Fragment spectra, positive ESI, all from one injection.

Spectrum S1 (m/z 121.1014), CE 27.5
53.039 5 C4H5+ loss of C5H8
79.055 40 C6H7+ loss of C3H6
81.045 4
82.053 6
91.055 18 C7H7+ loss of C2H6
93.070 41 C7H9+ loss of C2H4
95.050 10
103.055 14
105.070 100 C8H9+ loss of CH4
106.079 7
107.073 10
119.086 15
121.101 80 precursor
Annotation: Composition C9H13+; not identified further. Class: Benzene and substituted derivatives. Confidence 1.00.

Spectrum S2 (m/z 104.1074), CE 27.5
58.066 3 C3H8N+ dimethyliminium
60.082 33 C3H10N+ protonated trimethylamine
69.034 2
86.061 1
87.045 6
104.107 100 precursor
Annotation: Best structure, with high confidence: Choline, C[N+](C)(C)CCO (C5H14NO, [M]+). Class: Organonitrogen compounds. Confidence 0.92.
Structure candidates for C5H14NO [M]+, most likely first: 0.92 Choline, C[N+](C)(C)CCO; 0.08 other

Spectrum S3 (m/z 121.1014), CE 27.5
53.039 6 C4H5+ loss of C5H8
54.035 5
55.055 3
79.055 41 C6H7+ loss of C3H6
81.045 10
82.053 11
91.055 22 C7H7+ loss of C2H6
93.070 46 C7H9+ loss of C2H4
95.050 12
95.061 5
103.055 18
105.045 3
105.070 100 C8H9+ loss of CH4
106.078 6
107.073 13
119.086 15
121.101 83 precursor
Annotation: Composition C9H13+; not identified further. Class: Benzene and substituted derivatives. Confidence 1.00.

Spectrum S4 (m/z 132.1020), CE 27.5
69.071 10 C5H9+ loss of CH5NO2
86.097 100 C5H12N+ loss of CH2O2
87.100 3
132.102 4 precursor
Annotation: Likely formula C6H13NO2 ([M+H]+, ion C6H14NO2+). Class: Carboxylic acids and derivatives. Confidence 0.91.
Structure candidates for C6H13NO2 [M+H]+, most likely first: 0.32 Leucine, CC(C)CC(N)C(=O)O; 0.08 Isoleucine, CCC(C)C(N)C(=O)O; 0.04 Norleucine, CCCCC(N)C(=O)O; 0.56 other

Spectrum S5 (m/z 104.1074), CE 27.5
56.966 3
58.066 5 C3H8N+ loss of C2H6O
60.082 31 C3H10N+ loss of C2H4O
60.958 5
69.034 4
74.061 1
81.015 1
86.061 5
87.045 9
90.020 2
104.107 100 precursor
Annotation: Composition C5H14NO+; not identified further. Class: Organonitrogen compounds. Confidence 0.98.

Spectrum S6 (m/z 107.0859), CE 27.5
65.039 11 C5H5+ loss of C3H6
79.055 18 C6H7+ loss of C2H4
91.055 100 C7H7+ loss of CH4
95.050 4
105.070 35
107.086 62 precursor
Annotation: Composition C8H11+; not identified further. Confidence 1.00.
Structure candidates for C8H12O [M+H-H2O]+, most likely first: 0.07 2,5-dimethylcyclohexa-2,4-dien-1-ol, CC1=CC=C(C)C(O)C1; 0.06 1,5-dimethylcyclohexa-2,4-dien-1-ol, CC1=CC=CC(C)(O)C1; 0.05 1,4-dimethylcyclohexa-2,4-dien-1-ol, CC1=CCC(C)(O)C=C1; 0.82 other

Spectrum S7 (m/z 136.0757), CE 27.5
54.035 3
67.055 8 C5H7+ loss of C3H3NO
68.050 10 C4H6N+ loss of C4H4O
79.055 7 C6H7+ loss of C2H3NO
81.045 9
81.071 37 C6H9+ loss of C2HNO
91.055 100 C7H7+ loss of CH3NO
92.058 3
93.071 10 C7H9+ loss of HNCO
94.041 7
95.050 5 C6H7O+ loss of C2H3N
95.061 10
95.086 31
96.056 3
96.069 11
97.064 7
107.050 4
109.011 7
109.065 8 C7H9O+ loss of HCN
109.076 14
109.101 3
110.072 8
118.066 5 C8H8N+ loss of H2O
119.036 10
119.049 28 C8H7O+ loss of NH3
136.076 43 precursor
Annotation: Composition C8H10NO+; not identified further. Confidence 1.00.

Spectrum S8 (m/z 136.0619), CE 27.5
69.923 1
81.071 1
94.041 3 C4H4N3+ loss of CH2N2
119.036 6 C5H3N4+ loss of NH3
136.062 100 precursor
Annotation: Composition C5H6N5+; not identified further. Class: Imidazopyrimidines. Confidence 1.00.

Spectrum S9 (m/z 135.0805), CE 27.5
53.039 4
55.019 18 C3H3O+ loss of C6H8
65.039 8 C5H5+ loss of C4H6O
67.055 7 C5H7+ loss of C4H4O
69.034 20 C4H5O+ loss of C5H6
79.055 59 C6H7+ loss of C3H4O
91.055 100 C7H7+ loss of C2H4O
93.070 25 C7H9+ loss of C2H2O
95.050 10 C6H7O+ loss of C3H4
105.070 38 C8H9+ loss of CH2O
107.049 9 C7H7O+ loss of C2H4
107.086 86 C8H11+ loss of CO
108.089 5
109.065 24 C7H9O+ loss of C2H2
115.055 31
117.070 30 C9H9+ loss of H2O
119.061 8
119.086 4
135.081 72 precursor
Annotation: Composition C9H11O+; not identified further. Confidence 1.00.

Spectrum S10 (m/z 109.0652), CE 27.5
53.039 5 C4H5+ loss of C3H4O
55.019 3 C3H3O+ loss of C4H6
55.055 1 C4H7+ loss of C3H2O
65.039 2 C5H5+ loss of C2H4O
67.055 20 C5H7+ loss of C2H2O
69.045 1
72.938 1
79.055 27 C6H7+ loss of CH2O
81.034 5 C5H5O+ loss of C2H4
81.071 33 C6H9+ loss of CO
86.007 2
87.005 19
91.055 10 C7H7+ loss of H2O
94.042 2
96.010 4
109.065 100 precursor
Annotation: Composition C7H9O+; not identified further. Confidence 1.00.
Structure candidates for C7H8O [M+H]+, most likely first: 0.07 Benzyl alcohol, OCc1ccccc1; 0.04 2-propenylfuran, CC=Cc1ccco1; 0.89 other

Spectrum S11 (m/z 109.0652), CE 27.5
53.039 9 C4H5+ loss of C3H4O
55.019 4 C3H3O+ loss of C4H6
55.055 6 C4H7+ loss of C3H2O
65.040 5 C5H5+ loss of C2H4O
67.055 61 C5H7+ loss of C2H2O
68.050 5
69.071 4
79.055 32 C6H7+ loss of CH2O
81.034 11 C5H5O+ loss of C2H4
81.071 44 C6H9+ loss of CO
82.066 5
87.005 13
91.055 10 C7H7+ loss of H2O
94.042 3
107.050 2
107.086 2
109.065 100 precursor
Annotation: Likely formula C7H8O ([M+H]+, ion C7H9O+). Confidence 0.97.

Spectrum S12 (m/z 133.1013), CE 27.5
55.055 2
79.055 6 C6H7+ loss of C4H6
91.055 20 C7H7+ loss of C3H6
93.070 5 C7H9+ loss of C3H4
103.055 3 C8H7+ loss of C2H6
105.070 67 C8H9+ loss of C2H4
106.074 4
115.055 5
117.070 5 C9H9+ loss of CH4
118.078 6
131.086 11
133.101 100 precursor
Annotation: Composition C10H13+; not identified further. Class: Benzene and substituted derivatives. Confidence 1.00.

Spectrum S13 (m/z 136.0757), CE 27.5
53.039 10 C4H5+ loss of C4H5NO
54.035 4 C3H4N+ loss of C5H6O
55.055 4 C4H7+ loss of C4H3NO
57.071 5
65.039 5 C5H5+ loss of C3H5NO
67.055 23 C5H7+ loss of C3H3NO
68.050 25 C4H6N+ loss of C4H4O
69.071 5 C5H9+ loss of C3HNO
79.055 11 C6H7+ loss of C2H3NO
81.045 5
81.071 61 C6H9+ loss of C2HNO
91.055 39 C7H7+ loss of CH3NO
92.058 7
93.058 6
93.070 27 C7H9+ loss of HNCO
94.042 8 C6H6O+•
94.074 7
95.050 22 C6H7O+ loss of C2H3N
95.061 12
95.086 58
96.069 20
97.064 7
105.045 4
107.086 5
108.081 12 C7H10N+ loss of CO
108.089 16
109.011 7
109.065 10 C7H9O+ loss of HCN
109.076 17
109.101 13
110.072 9
119.086 4
122.037 14
122.073 12
126.055 6
136.076 100 precursor
Annotation: Composition C8H10NO+; not identified further. Confidence 1.00.

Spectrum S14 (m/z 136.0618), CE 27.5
56.966 1
81.070 2
91.055 1
92.013 1
94.041 2 C4H4N3+ loss of CH2N2
95.086 1
113.018 1
119.019 1
119.035 6 C5H3N4+ loss of NH3
131.019 1
136.062 100 precursor
Annotation: Composition C5H6N5+; not identified further. Class: Imidazopyrimidines. Confidence 1.00.

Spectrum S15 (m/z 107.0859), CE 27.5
53.039 8 C4H5+ loss of C4H6
56.966 5
65.039 12 C5H5+ loss of C3H6
67.043 9
67.055 4 C5H7+ loss of C3H4
79.055 50 C6H7+ loss of C2H4
80.050 23
91.055 100 C7H7+ loss of CH4
93.021 3
95.050 17
105.045 3
105.070 35
107.086 54 precursor
Annotation: Composition C8H11+; not identified further. Confidence 1.00.
Structure candidates for C8H12O [M+H-H2O]+, most likely first: 0.07 2,5-dimethylcyclohexa-2,4-dien-1-ol, CC1=CC=C(C)C(O)C1; 0.06 1,5-dimethylcyclohexa-2,4-dien-1-ol, CC1=CC=CC(C)(O)C1; 0.05 1,4-dimethylcyclohexa-2,4-dien-1-ol, CC1=CCC(C)(O)C=C1; 0.82 other

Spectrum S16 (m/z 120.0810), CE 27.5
91.055 6 C7H7+ loss of CH3N
93.071 11 C7H9+ loss of HCN
95.050 4
103.055 54 C8H7+ loss of NH3
120.081 100 precursor
Annotation: Composition C8H10N+; not identified further. Confidence 1.00.

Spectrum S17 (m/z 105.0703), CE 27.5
53.039 6 C4H5+ loss of C4H4
60.045 2
60.958 3
61.085 1
64.955 1
65.039 2 C5H5+ loss of C3H4
79.055 35 C6H7+ loss of C2H2
87.008 2
95.050 14
103.055 22
105.070 100 precursor
Annotation: Composition C8H9+; not identified further. Confidence 1.00.

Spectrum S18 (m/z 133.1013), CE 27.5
79.055 7 C6H7+ loss of C4H6
91.055 13 C7H7+ loss of C3H6
93.071 8 C7H9+ loss of C3H4
103.054 3
105.070 100 C8H9+ loss of C2H4
106.074 5
131.086 5
133.101 56 precursor
Annotation: Composition C10H13+; not identified further. Confidence 1.00.

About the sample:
Source given for the study: Causonis japonica
MS platform: Q Exactive
Title: Reference metabolome of Causonis japonica, several tissues, redundant spectra removed
